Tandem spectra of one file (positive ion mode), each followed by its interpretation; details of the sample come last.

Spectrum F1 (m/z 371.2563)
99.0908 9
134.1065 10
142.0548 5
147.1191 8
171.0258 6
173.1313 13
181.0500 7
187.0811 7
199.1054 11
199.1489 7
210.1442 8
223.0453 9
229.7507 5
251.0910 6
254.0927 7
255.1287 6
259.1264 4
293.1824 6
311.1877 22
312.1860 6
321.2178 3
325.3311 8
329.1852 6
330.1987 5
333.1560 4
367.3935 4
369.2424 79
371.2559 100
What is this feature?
Unknown. Retention time: 411 s.

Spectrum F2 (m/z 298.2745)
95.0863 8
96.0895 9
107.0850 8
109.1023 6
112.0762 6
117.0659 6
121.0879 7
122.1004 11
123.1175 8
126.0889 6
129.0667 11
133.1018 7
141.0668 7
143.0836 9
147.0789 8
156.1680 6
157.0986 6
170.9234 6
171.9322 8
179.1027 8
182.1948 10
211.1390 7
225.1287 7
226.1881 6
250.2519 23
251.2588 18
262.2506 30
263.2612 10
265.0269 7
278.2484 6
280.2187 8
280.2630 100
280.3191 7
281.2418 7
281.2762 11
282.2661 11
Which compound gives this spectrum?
Assigned ions: 280.2630 C18H34NO+, 250.2519 C17H32N+, 123.1175 C9H15+, 107.0850 C8H11+. Ion formula C18H36NO2+; adduct and structure open. (p = 0.96). Retention time: 330 s.

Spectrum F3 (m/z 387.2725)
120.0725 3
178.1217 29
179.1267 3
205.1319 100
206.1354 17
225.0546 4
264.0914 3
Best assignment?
Ion formula C20H36N4NaO2+; adduct and structure open. (p = 0.98). Retention time: 211 s.

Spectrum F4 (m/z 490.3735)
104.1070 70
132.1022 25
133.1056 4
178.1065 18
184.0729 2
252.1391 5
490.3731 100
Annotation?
Fragment formulas: 178.1065 C7H16NO4+, 132.1022 C6H14NO2+, 104.1070 C5H14NO+. Ion formula C26H52NO7+; adduct and structure open. (p = 1.00). Retention time: 367 s.
Structure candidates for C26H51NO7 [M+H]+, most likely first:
  LDGCC 16:0, CCCCCCCCCCCCCCCC(=O)OCC(O)COC(OCC[N+](C)(C)C)C(=O)[O-] (0.24)
  other (0.76)

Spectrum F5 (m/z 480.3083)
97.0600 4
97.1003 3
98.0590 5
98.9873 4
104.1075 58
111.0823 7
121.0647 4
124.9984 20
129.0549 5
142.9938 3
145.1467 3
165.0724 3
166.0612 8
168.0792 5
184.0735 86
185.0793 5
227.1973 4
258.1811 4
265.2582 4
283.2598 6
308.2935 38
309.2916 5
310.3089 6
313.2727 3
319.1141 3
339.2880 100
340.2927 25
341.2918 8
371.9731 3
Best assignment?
Peaks explained: 339.2880 C21H39O3+, 308.2935 C20H38NO+, 184.0735 C5H15NO4P+, 104.1075 C5H14NO+. Ion formula C23H47NO7P+; adduct and structure open. (p = 1.00). Retention time: 389 s.

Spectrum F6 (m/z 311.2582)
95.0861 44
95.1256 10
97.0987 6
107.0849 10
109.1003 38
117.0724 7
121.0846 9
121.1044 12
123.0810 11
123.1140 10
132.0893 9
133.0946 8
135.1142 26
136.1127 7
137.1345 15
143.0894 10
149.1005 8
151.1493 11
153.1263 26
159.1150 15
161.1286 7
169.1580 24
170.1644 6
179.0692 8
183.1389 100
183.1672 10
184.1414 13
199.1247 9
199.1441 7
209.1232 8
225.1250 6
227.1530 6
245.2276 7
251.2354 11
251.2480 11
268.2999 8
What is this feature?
Peaks explained: 183.1389 C11H19O2+, 153.1263 C10H17O+, 109.1003 C8H13+, 95.0861 C7H11+. Ion formula C19H35O3+; adduct and structure open. (p = 0.92). Retention time: 444 s.

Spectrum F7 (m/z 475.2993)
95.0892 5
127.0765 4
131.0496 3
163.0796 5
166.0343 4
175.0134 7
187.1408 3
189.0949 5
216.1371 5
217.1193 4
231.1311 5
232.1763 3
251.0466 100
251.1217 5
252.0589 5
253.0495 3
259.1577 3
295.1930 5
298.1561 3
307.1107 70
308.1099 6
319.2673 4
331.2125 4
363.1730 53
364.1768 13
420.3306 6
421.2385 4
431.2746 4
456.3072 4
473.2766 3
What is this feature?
Fragment formulas: 363.1730 C20H28O4P+, 307.1107 C16H20O4P+, 251.0466 C12H12O4P+. C28H44O4P+; most likely C28H43O4P as [M+H]+. No structure assigned. (p = 0.93). Retention time: 434 s.
Structure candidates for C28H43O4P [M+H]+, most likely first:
  bis(2,4-ditert-butylphenyl) hydrogen phosphate, CC(C)(C)c1ccc(OP(=O)(O)Oc2ccc(C(C)(C)C)cc2C(C)(C)C)c(C(C)(C)C)c1 (0.38)
  bis(4-tert-butylphenyl) 2-ethylhexyl phosphate, CCCCC(CC)COP(=O)(Oc1ccc(C(C)(C)C)cc1)Oc1ccc(C(C)(C)C)cc1 (0.10)
  CC(C)(C)CC(C)(C)c1ccc(OP(=O)(O)Oc2ccc(C(C)(C)CC(C)(C)C)cc2)cc1 (0.05)
  other (0.47)

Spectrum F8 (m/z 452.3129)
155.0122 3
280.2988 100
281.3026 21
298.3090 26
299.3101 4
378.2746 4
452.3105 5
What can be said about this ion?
Main product ions: 378.2746 C19H41NO4P+, 298.3090 C19H40NO+, 280.2988 C19H38N+. Ion formula C22H47NO6P+; adduct and structure open. Likely class: Glycerophospholipids. (p = 0.99). Retention time: 384 s.

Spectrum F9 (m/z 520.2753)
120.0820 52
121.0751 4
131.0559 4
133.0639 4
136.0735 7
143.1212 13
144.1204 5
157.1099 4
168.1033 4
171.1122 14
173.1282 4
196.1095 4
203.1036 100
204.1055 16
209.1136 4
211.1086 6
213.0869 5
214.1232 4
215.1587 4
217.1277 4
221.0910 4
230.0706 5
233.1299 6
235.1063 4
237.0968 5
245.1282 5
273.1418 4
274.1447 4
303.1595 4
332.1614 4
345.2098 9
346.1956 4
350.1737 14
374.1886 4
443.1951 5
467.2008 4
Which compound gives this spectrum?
Fragments: 345.2098 C22H25N4+, 203.1036 C8H15N2O4+, 171.1122 C8H15N2O2+, 120.0820 C8H10N+. C25H38N5O7+; most likely C25H37N5O7 as [M+H]+. No structure assigned. (p = 0.93). Retention time: 174 s.

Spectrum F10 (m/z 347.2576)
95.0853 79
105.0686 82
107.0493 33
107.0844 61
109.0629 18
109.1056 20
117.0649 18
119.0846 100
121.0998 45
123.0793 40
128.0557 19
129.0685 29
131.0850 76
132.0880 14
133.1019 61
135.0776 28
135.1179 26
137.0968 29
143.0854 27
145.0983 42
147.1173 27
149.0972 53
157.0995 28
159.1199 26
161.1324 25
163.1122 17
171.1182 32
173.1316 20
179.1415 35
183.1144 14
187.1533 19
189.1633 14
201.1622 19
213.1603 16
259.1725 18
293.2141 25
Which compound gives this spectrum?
Fragments: 131.0850 C10H11+, 119.0846 C9H11+, 107.0844 C8H11+, 95.0853 C7H11+. Ion formula C22H35O3+; adduct and structure open. (p = 0.99). Retention time: 405 s.

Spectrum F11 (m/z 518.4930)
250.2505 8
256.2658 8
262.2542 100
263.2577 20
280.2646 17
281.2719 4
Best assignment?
Peaks explained: 280.2646 C18H34NO+, 262.2542 C18H32N+. C34H64NO2+; most likely C34H65NO3 as [M+H-H2O]+. No structure assigned. (p = 0.96). Retention time: 576 s.

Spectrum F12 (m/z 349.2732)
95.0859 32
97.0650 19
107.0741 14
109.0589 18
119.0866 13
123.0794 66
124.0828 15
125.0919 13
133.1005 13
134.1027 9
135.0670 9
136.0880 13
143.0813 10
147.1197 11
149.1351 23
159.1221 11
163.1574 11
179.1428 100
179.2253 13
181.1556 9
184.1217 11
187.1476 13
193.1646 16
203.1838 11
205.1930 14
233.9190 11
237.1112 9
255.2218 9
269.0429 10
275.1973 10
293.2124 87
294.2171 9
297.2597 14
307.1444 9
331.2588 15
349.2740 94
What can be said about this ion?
Peaks explained: 293.2124 C18H29O3+, 179.1428 C12H19O+, 123.0794 C8H11O+, 95.0859 C7H11+. Ion formula C22H37O3+; adduct and structure open. (p = 0.97). Retention time: 513 s.
Structure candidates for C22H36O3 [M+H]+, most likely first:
  12,15-Epoxy-13,14-dimethyleicosa-10,12,14-trienoic acid, CCCCCc1oc(C=CCCCCCCCCC(=O)O)c(C)c1C (0.08)
  other (0.92)

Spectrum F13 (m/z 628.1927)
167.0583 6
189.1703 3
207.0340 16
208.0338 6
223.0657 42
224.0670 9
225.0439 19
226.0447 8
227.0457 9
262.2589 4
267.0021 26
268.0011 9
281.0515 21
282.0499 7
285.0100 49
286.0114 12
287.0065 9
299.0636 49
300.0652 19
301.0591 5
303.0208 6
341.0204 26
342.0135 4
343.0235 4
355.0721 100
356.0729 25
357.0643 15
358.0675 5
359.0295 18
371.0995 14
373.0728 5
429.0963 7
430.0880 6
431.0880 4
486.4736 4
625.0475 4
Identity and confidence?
Fragment formulas: 355.0721 C8H19O15+, 341.0204 C6H13O16+, 285.0100 C7H9O12+. The ion is best explained as C27H34NO16+. Retention time: 497 s.

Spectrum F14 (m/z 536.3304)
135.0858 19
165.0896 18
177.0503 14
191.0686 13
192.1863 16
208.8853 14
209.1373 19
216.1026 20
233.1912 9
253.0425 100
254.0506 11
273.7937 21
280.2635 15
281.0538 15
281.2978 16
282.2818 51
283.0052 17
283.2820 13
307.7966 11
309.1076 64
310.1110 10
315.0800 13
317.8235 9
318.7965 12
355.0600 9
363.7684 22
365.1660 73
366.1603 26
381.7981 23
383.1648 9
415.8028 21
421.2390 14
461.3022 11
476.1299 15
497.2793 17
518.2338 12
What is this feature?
Not annotated. Retention time: 535 s.

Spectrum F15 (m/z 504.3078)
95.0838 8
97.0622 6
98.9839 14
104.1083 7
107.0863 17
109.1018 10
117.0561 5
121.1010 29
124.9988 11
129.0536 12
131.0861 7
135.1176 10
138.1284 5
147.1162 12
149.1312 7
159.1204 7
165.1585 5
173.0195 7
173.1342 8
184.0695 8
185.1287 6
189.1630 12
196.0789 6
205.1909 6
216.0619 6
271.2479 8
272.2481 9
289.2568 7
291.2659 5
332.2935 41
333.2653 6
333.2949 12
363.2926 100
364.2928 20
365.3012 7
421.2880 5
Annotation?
Peaks explained: 363.2926 C23H39O3+, 332.2935 C22H38NO+. Ion formula C25H47NO7P+; adduct and structure open. Likely class: Glycerophospholipids. (p = 1.00). Retention time: 363 s.

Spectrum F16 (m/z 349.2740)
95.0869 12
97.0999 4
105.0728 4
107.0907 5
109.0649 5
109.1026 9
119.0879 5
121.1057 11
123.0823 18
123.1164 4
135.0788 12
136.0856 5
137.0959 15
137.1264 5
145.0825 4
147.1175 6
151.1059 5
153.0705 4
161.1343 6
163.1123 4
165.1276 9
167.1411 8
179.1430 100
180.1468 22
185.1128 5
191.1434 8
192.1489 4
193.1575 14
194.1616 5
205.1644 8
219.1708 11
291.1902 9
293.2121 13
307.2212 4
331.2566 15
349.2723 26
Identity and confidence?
Main product ions: 193.1575 C13H21O+, 179.1430 C12H19O+, 137.0959 C9H13O+. Ion formula C22H37O3+; adduct and structure open. (p = 0.97). Retention time: 472 s.
Structure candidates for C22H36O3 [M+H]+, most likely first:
  12,15-Epoxy-13,14-dimethyleicosa-10,12,14-trienoic acid, CCCCCc1oc(C=CCCCCCCCCC(=O)O)c(C)c1C (0.14)
  CCCC=Cc1oc(CCCCCCCCCCC(=O)O)c(C)c1C (0.09)
  13-(5-pentylfuran-2-yl)tridec-8-enoic acid, CCCCCc1ccc(CCCCC=CCCCCCCC(=O)O)o1 (0.04)
  other (0.73)

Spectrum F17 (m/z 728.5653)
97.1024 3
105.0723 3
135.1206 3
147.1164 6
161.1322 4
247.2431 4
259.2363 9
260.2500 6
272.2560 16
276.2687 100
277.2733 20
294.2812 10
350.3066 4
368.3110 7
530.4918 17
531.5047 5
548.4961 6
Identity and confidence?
Assigned ions: 530.4918 C35H64NO2+, 276.2687 C19H34N+. Lipid HexCer 35:2;O3 (C41H77NO9, [M+H]+); chains and positions are not fixed. (p = 0.94). Retention time: 530 s.

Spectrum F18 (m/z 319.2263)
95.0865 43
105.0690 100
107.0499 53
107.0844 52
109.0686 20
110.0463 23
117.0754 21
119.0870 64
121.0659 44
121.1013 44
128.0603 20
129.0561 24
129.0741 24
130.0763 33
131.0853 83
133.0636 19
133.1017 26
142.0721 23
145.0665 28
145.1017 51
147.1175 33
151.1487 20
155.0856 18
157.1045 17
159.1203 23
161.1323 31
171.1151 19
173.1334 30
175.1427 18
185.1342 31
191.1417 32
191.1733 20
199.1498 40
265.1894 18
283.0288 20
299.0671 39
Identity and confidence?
Assigned ions: 131.0853 C10H11+, 105.0690 C8H9+. Ion formula C20H31O3+; adduct and structure open. (p = 1.00). Retention time: 388 s.

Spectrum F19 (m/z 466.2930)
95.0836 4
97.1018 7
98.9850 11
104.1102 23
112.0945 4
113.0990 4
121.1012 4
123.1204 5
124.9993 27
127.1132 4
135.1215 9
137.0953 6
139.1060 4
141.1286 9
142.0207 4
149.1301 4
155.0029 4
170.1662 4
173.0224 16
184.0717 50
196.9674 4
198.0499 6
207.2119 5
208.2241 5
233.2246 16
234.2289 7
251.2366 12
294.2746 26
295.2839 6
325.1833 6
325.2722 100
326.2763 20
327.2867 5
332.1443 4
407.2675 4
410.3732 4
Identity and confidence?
Fragments: 325.2722 C20H37O3+, 233.2246 C17H29+, 124.9993 C2H6O4P+. Ion formula C22H45NO7P+; adduct and structure open. (p = 0.98). Retention time: 354 s.

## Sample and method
Organism or sample type: Oculina patagonica
Acquired on: maXis
Study design: Oculina patagonica corals and the pathogens Vibrio mediterranei and Vibrio coralliilyticus were studied alone and together, in petri-dish cultures and in coral experiments at 20 and 28 °C. Corals were uninfected, infected, or exposed to vibrios enclosed in dialysis membranes. The aim was to see how Vibrio competition changes coral metabolomes.
Setting: 20 °C
Method: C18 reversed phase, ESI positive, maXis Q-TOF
Material: coral tissue
Treatment: coral with the two vibrios in the same membrane
Project: Metabolomes from O. patagonica - V. mediterranei - V. coralliilyticus co-cultures
